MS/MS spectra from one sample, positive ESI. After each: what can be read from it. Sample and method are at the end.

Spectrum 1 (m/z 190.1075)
126.0917/100 "C7H12NO+"|84.0815/59 "C5H10N+"|116.0711/41 "C5H10NO2+"|190.1077/16 "C8H16NO4+ precursor"|127.0950/16|98.0607/14 "C5H8NO+"|86.0607/9 "C4H8NO+"|130.0866/6 "C6H12NO2+"|85.0849/5|143.1181/4|70.0659/3
ID: The ion is C8H16NO4+. Eluted at 460 s. CE 35.

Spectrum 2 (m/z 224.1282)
224.1284/100 "C12H18NO3+ precursor"|165.0549/49 "C9H9O3+"|93.0705/30 "C7H9+"|121.0652/24 "C8H9O+"|79.0549/9 "C6H7+"|58.0660/7 "C3H8N+"|119.0497/4 "C8H7O+"|60.0815/4 "C3H10N+"|149.0239/3|91.0549/3 "C7H7+"|139.0865/2|129.1026/2|167.9933/2|94.0741/2|89.0603/2|63.9581/2|164.1074/2|166.0586/2|70.0658/2|87.0446/2|84.0817/2|156.1675/2|64.0104/1|56.9385/1|174.0124/1|60.0248/1
ID: The ion is C12H18NO3+. Eluted at 458 s. CE 35.

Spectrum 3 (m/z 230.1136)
116.0711/100 "C5H10NO2+"|70.0659/82 "C4H8N+"|195.0404/25|230.1140/13 "C9H16N3O4+ precursor"|213.0871/7 "C9H13N2O4+"|133.0610/5 "C4H9N2O3+"|72.0815/4 "C4H10N+"|183.1133/3|213.0510/3|98.0242/3|125.0351/3|212.0673/3|196.0439/2|114.0553/2|118.0867/2|124.0397/2
ID: Likely formula C9H15N3O4 ([M+H]+, ion C9H16N3O4+). Eluted at 460 s. CE 35.
Structure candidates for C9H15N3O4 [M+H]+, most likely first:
- prolylasparagine, NC(=O)CC(NC(=O)C1CCCN1)C(=O)O 0.16
- none of these 0.84

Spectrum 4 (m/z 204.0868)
144.0657/100 "C6H10NO3+"|126.0553/95 "C6H8NO2+"|149.0237/92|84.0451/90 "C4H6NO+"|138.0552/75 "C7H8NO2+"|170.0447/58 "C7H8NO4+"|187.0717/58|188.0707/52|146.0601/52|140.1071/48|130.0503/39 "C5H8NO3+"|140.0708/37 "C7H10NO2+"|186.0764/33 "C8H12NO4+"|70.0659/30 "C4H8N+"|186.0876/29|96.0450/27 "C5H6NO+"|133.0609/26|116.0710/23 "C5H10NO2+"|87.0448/23 "C4H7O2+"|60.0452/21 "C2H6NO+"|186.1123/20|204.0872/17 "C8H14NO5+ precursor"|76.0399/17 "C2H6NO2+"|185.1288/16|98.0606/15 "C5H8NO+"|146.0272/13|113.9644/12|120.0814/11|97.0288/11 "C5H5O2+"|101.9225/10
ID: The ion is C8H14NO5+. Eluted at 456 s. CE 35.
Structure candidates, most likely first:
- CC1=NC2C(O1)OC(CO)C(O)C2O as [M+H]+ 0.05
- N-acetylglucosamine, CC(=O)NC1C(O)OC(CO)C(O)C1O as [M+H-H2O]+ 0.05
- none of these 0.90

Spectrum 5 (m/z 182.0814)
136.0759/100 "C8H10NO+"|165.0549/45 "C9H9O3+"|123.0444/39 "C7H7O2+"|147.0443/21 "C9H7O2+"|119.0495/21 "C8H7O+"|91.0549/6 "C7H7+"|137.0793/5|182.0816/5 "C9H12NO3+ precursor"|166.0581/3|87.0447/3|95.0610/2|95.0498/2 "C6H7O+"
ID: Neutral formula C9H11NO3 ([M+H]+); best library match Tyrosine, SMILES NC(Cc1ccc(O)cc1)C(=O)O. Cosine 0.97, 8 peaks. Eluted at 460 s. CE 35.

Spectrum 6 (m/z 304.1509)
86.0971/100 "C5H12N+"|159.0768/93 "C6H11N2O3+"|113.0602/74 "C6H9O2+"|127.0506/73 "C5H7N2O2+"|72.0816/69 "C4H10N+"|147.1132/64 "C6H15N2O2+"|129.1024/42 "C6H13N2O+"|130.0866/40 "C6H12NO2+"|132.1024/39 "C6H14NO2+"|187.0720/37 "C7H11N2O4+"|143.1183/32 "C7H15N2O+"|84.0816/28 "C5H10N+"|203.8980/23|118.0868/23 "C5H12NO2+"|152.0571/23|173.0562/22 "C6H9N2O4+"|145.0612/22 "C5H9N2O3+"|101.0717/19 "C4H9N2O+"|260.1976/18|135.1173/18 "C10H15+"|205.0824/17 "C7H13N2O5+"|95.0862/17 "C7H11+"|141.0663/17 "C6H9N2O2+"|70.0660/16 "C4H8N+"|130.0505/16 "C5H8NO3+"|147.0766/15 "C5H11N2O3+"|153.0598/14|99.0561/12 "C4H7N2O+"|109.1019/12 "C8H13+"|121.1017/11 "C9H13+"|116.0713/11 "C5H10NO2+"|250.2743/10|156.1574/10|212.8531/9|74.9326/9|243.8075/9
ID: Likely formula C12H21N3O6 ([M+H]+, ion C12H22N3O6+). Eluted at 453 s. CE 35.

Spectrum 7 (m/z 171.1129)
171.1129/100 "C8H15N2O2+ precursor"|125.1076/62 "C7H13N2+"|89.0715/8 "C3H9N2O+"|72.0451/5 "C3H6NO+"|124.0872/4|154.0865/2|83.0861/2|126.0914/1
ID: Likely formula C8H14N2O2 ([M+H]+, ion C8H15N2O2+). Eluted at 456 s. CE 35.

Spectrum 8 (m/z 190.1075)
116.0710/100 "C5H10NO2+"|126.0917/86 "C7H12NO+"|84.0815/47 "C5H10N+"|98.0606/35 "C5H8NO+"|190.1077/34 "C8H16NO4+ precursor"|86.0607/19 "C4H8NO+"|127.0950/14|130.0864/7 "C6H12NO2+"|70.0659/5 "C4H8N+"|85.0847/5|143.1181/4|154.0862/3|87.0642/2|127.0900/2
ID: The ion is C8H16NO4+. Eluted at 450 s. CE 35.

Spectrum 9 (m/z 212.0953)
212.0953/100 "C7H18NO4S+ precursor"|90.0920/8 "C4H12NO+"|123.0114/7 "C3H7O3S+"|168.0692/4 "C5H14NO3S+"|72.0815/3 "C4H10N+"|156.0768/1|110.0718/1|53.0241/1|158.2057/1
ID: The ion is C7H18NO4S+. Eluted at 454 s. CE 35.

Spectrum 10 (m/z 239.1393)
193.1339/100 "C11H17N2O+"|239.1393/48 "C12H19N2O3+ precursor"|165.1388/18 "C10H17N2+"|212.1285/17 "C11H18NO3+"|221.1288/17 "C12H17N2O2+"|176.1076/12 "C11H14NO+"|166.1230/8 "C10H16NO+"|56.0503/7 "C3H6N+"|148.1122/7 "C10H14N+"|152.0569/6|164.1072/5 "C10H14NO+"|194.1375/5|84.0814/4|70.0658/3|124.1126/3|194.1183/3|89.0604/3|175.1178/3|149.0965/2|64.0848/2|150.1276/2|170.0816/2|153.0660/2|53.0094/2|57.9578/2|65.9326/2|149.1331/2
ID: The ion is C12H19N2O3+. Eluted at 450 s. CE 35.

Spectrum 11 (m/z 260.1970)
147.1131/100 "C6H15N2O2+"|130.0866/62 "C6H12NO2+"|86.0971/60 "C5H12N+"|129.1026/53 "C6H13N2O+"|84.0815/41 "C5H10N+"|260.1973/30 "C12H26N3O3+ precursor"|189.0872/7|242.1867/5 "C12H24N3O2+"|132.0659/5 "C5H10NO3+"|86.0607/4 "C4H8NO+"|101.1079/3|69.0706/3|148.1164/3|243.1706/2|225.1603/2
ID: The ion is C12H26N3O3+. Class: Carboxylic acids and derivatives. Eluted at 452 s. CE 35.

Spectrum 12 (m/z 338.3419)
97.1018/100 "C7H13+"|83.0862/97 "C6H11+"|338.3421/92 "C22H44NO+ precursor"|69.0707/80 "C5H9+"|95.0861/61 "C7H11+"|135.1171/60 "C10H15+"|57.0707/59 "C4H9+"|321.3155/47 "C22H41O+"|81.0706/43 "C6H9+"|303.3048/43 "C22H39+"|114.0918/42 "C6H12NO+"|111.1173/40 "C8H15+"|149.1328/39 "C11H17+"|121.1016/39 "C9H13+"|109.1017/38 "C8H13+"|71.0863/35 "C5H11+"|100.0763/33 "C5H10NO+"|111.0810/31 "C7H11O+"|55.0551/30 "C4H7+"|97.0654/25 "C6H9O+"|107.0861/24 "C8H11+"|128.1073/24 "C7H14NO+"|125.0964/23 "C8H13O+"|163.1485/23 "C12H19+"|85.1018/21 "C6H13+"|123.1172/20 "C9H15+"|67.0551/19 "C5H7+"|93.0704/19 "C7H9+"|139.1120/15 "C9H15O+"|142.1231/14 "C8H16NO+"|86.0607/13 "C4H8NO+"|125.1328/13 "C9H17+"|177.1641/13 "C13H21+"|153.1276/12 "C10H17O+"|79.0549/10 "C6H7+"|137.1326/9 "C10H17+"
ID: The ion is C22H44NO+. Eluted at 454 s. CE 35.

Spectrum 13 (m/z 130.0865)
84.0815/100 "C5H10N+"|130.0866/41 "C6H12NO2+ precursor"|57.0707/6 "C4H9+"|88.1128/6|74.0972/5 "C4H12N+"|84.0451/5 "C4H6NO+"|70.0659/5 "C4H8N+"
ID: The ion is C6H12NO2+. Possibly formed in the source. Eluted at 451 s. CE 35.

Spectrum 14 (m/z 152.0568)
152.0568/100 "C5H6N5O+ precursor"|135.0303/4 "C5H3N4O+"|110.0353/2 "C4H4N3O+"|128.0457/2|109.0514/1 "C4H5N4+"
ID: The ion is C5H6N5O+. Eluted at 455 s. CE 35.

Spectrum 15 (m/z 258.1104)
104.1075/100 "C5H14NO+"|125.0002/18 "C2H6O4P+"|258.1107/17 "C8H21NO6P+ precursor"|184.0736/14 "C5H15NO4P+"|86.0971/10 "C5H12N+"|70.0659/3|60.0816/3 "C3H10N+"|84.0450/2|105.1109/2
ID: [M+H]+, C8H20NO6P, C[N+](C)(C)CCOP(=O)([O-])OCC(O)CO, Glycero-3-phosphocholine [level 2]. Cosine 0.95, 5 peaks. Eluted at 459 s. CE 35.

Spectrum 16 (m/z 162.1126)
162.1127/100 "C7H16NO3+ precursor"|103.0395/22 "C4H7O3+"|60.0816/12 "C3H10N+"|102.0919/5 "C5H12NO+"|85.0291/5 "C4H5O2+"|60.0452/2 "C2H6NO+"|89.0603/1 "C4H9O2+"|57.0707/1 "C4H9+"
ID: The ion is C7H16NO3+. Eluted at 451 s. CE 35.

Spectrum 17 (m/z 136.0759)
91.0549/100 "C7H7+"|136.0760/80 "C8H10NO+ precursor"|119.0496/57 "C8H7O+"|118.0655/7 "C8H8N+"|66.9397/3|116.9219/3|123.8531/3|99.1241/3|62.0171/3
ID: The ion is C8H10NO+. Possibly formed in the source. Eluted at 460 s. CE 35.

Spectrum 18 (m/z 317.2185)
129.1025/100 "C6H13N2O+"|84.0814/63 "C5H10N+"|189.0872/53 "C7H13N2O4+"|86.0607/24 "C4H8NO+"|317.2183/18 "C14H29N4O4+ precursor"|143.1183/14 "C7H15N2O+"|70.0659/12 "C4H8N+"|204.1345/12 "C8H18N3O3+"|72.0815/11 "C4H10N+"|86.0970/10 "C5H12N+"|183.1493/9 "C10H19N2O+"|147.1129/8 "C6H15N2O2+"|136.0758/7 "C8H10NO+"|158.0923/7 "C6H12N3O2+"|116.0709/6 "C5H10NO2+"|228.1709/6 "C11H22N3O2+"|101.1078/6 "C5H13N2+"|189.1237/5 "C8H17N2O3+"|130.0861/5 "C6H12NO2+"|101.0712/5 "C4H9N2O+"|173.0919/4 "C7H13N2O3+"|159.0763/4|187.1078/4|155.0814/3|102.0553/3|86.0582/3|90.8654/3|271.8024/3|313.1339/3|210.1601/3|53.0424/3|52.9797/3|259.7328/3|55.0228/3|57.0368/3|53.0387/3
ID: Likely formula C14H28N4O4 ([M+H]+, ion C14H29N4O4+). Eluted at 457 s. CE 35.

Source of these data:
Organism: Bacteroides thetaiotaomicron
Acquired on: Thermo Q-Exactive HF
Preparation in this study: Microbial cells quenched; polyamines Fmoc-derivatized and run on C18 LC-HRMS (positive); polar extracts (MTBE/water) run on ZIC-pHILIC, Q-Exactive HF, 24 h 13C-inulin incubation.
This injection: strain: ATCC 29148; material: microbial cells; method: HILIC-HRMS; treatment: 13C-labelled inulin tracer; time: 24 h
Project: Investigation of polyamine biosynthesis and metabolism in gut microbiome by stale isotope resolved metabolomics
